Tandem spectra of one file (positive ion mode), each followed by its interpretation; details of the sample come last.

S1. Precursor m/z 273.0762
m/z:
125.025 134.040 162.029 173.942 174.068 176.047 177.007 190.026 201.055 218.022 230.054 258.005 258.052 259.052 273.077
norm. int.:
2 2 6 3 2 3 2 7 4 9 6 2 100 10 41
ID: Likely formula C15H12O5 ([M+H]+, ion C15H13O5+). Class: Naphthopyrans. Confidence 0.97. Eluted at 2.9 min.
Possible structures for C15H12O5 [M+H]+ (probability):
COc1cc(O)cc2cc3oc(C)cc(=O)c3c(O)c12: 0.07
Rubrofusarin, COc1cc(O)c2c(O)c3c(=O)cc(C)oc3cc2c1: 0.05
2-acetyl-4-methoxy-7-methylfuro[3,2-g]chromen-5-one, COc1c2cc(C(C)=O)oc2cc2oc(C)cc(=O)c12: 0.04
not listed: 0.84

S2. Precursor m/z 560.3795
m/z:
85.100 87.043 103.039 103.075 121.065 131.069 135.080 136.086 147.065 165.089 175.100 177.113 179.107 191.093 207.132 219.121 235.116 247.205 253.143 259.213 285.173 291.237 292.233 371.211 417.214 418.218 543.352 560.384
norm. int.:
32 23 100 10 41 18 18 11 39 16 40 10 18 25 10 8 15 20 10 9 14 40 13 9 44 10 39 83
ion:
[C6H13+] [C4H7O2+] [C4H7O3+] [C5H11O2+] [C8H9O+] [C6H11O3+] [C9H11O+] - [C6H11O4+] - - [C8H17O4+] [C11H15O2+] [C8H15O5+] - [C10H19O5+] [C10H19O6+] [C17H27O+] [C14H21O4+] - - - - - [C20H33O9+] - [C29H51O9+ loss of NH3] [C29H54NO9+ (precursor)]
ID: The ion is C29H54NO9+. Confidence 0.97. Eluted at 4.1 min.

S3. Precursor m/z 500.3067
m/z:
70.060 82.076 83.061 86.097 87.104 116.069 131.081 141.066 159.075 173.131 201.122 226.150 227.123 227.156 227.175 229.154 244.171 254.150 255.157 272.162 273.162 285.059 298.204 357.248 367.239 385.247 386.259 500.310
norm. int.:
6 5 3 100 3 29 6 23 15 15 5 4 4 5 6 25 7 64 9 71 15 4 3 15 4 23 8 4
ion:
- - - [C5H12N+] - - [C5H11N2O2+] [C6H9N2O2+] - [C13H17+] - - - [C15H19N2+] [C12H23N2O2+] [C11H21N2O3+] [C16H22NO+] [C12H20N3O3+] - - - - - [C17H33N4O4+] - - - [C23H42N5O7+ (precursor)]
ID: Likely formula C23H41N5O7 ([M+H]+, ion C23H42N5O7+). Confidence 0.92. Eluted at 2.1 min.

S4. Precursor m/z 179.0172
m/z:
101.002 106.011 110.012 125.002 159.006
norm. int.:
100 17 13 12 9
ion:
[C2H6NaOS+ loss of C2H6OS] - - - -
ID: The ion is C4H12NaO2S2+. Another ion of the same compound would help confirm this. Confidence 0.94. Eluted at 3.2 min.

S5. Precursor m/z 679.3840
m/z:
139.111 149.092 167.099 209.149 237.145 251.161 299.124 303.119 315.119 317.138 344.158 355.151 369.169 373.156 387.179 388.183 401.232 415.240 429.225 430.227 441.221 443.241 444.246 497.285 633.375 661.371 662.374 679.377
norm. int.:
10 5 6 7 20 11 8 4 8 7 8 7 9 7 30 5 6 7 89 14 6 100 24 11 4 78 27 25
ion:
[C9H15O+] - - - - [C15H23O3+] [C18H19O4+] - - [C18H21O5+] - - [C22H25O5+] [C28H21O+] [C22H27O6+] - [C24H33O5+] - [C25H33O6+] - - [C26H35O6+] - [C30H41O6+] [C39H53O7+ loss of CH2O2] [C40H53O8+ loss of H2O] - [C40H55O9+ (precursor)]
ID: Likely formula C40H54O9 ([M+H]+, ion C40H55O9+). Confidence 0.93. Eluted at 5.0 min.

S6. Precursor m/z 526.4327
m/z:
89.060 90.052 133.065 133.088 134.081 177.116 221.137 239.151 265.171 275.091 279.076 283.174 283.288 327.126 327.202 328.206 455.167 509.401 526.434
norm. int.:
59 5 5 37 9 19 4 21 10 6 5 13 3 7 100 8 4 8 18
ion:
- - [C9H9O+] - - - - [C10H23O6+] - - - [C12H27O7+] - - [C14H31O8+] - - [C27H57O8+ loss of NH3] [C27H60NO8+ (precursor)]
ID: The ion is C27H60NO8+. Class: Organooxygen compounds. Confidence 0.99. Eluted at 4.4 min.

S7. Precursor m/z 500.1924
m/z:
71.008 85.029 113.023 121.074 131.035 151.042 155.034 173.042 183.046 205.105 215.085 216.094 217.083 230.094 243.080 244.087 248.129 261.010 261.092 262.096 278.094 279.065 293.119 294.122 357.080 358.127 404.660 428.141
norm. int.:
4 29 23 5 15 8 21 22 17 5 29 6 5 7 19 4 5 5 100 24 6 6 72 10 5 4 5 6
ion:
- [C4H5O2+] [C5H5O3+] - [C5H7O4+] - [C7H7O4+] - [C12H7O2+] [C9H17O5+] [C17H11+] - - - [C18H11O+] - [C14H18NO3+] - [C18H13O2+] - - [C17H11O4+] [C19H17O3+] - - [C19H20NO6+] - -
ID: Likely formula C26H26O9 ([M+NH4]+, ion C26H30NO9+). Class: Benzene and substituted derivatives. Confidence 0.94. Eluted at 2.9 min.
Possible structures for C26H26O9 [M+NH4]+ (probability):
COC(=O)C1OC(Oc2cc(-c3ccccc3)c(OC)c(O)c2-c2ccccc2)C(O)C(O)C1O (in silico): 0.13
not listed: 0.87

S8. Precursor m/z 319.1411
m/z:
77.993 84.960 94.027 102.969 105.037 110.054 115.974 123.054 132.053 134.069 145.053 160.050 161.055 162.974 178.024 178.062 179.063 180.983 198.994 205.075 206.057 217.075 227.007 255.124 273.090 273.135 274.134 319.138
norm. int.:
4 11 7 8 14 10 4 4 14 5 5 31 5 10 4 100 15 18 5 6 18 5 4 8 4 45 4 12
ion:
- - - - - - - - - - - [C8H6N3O+] - - [C7H4N3O3+] [C8H8N3O2+] - - - [C14H9N2+] [C9H8N3O3+] - - [C14H15N4O+ loss of CH2O2 + H2O] - [C14H17N4O2+ loss of CH2O2] - [C15H19N4O4+ (precursor)]
ID: Likely formula C15H18N4O4 ([M+H]+, ion C15H19N4O4+). Class: Carboxylic acids and derivatives. Confidence 0.93. Eluted at 2.6 min.

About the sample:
MS platform: Maxis II HD Bruker q-TOF
Sample: material: N-[1-(4-methoxy-6-oxopyran-2-yl)-2-methylbutyl]acetamide; run type: standard
Data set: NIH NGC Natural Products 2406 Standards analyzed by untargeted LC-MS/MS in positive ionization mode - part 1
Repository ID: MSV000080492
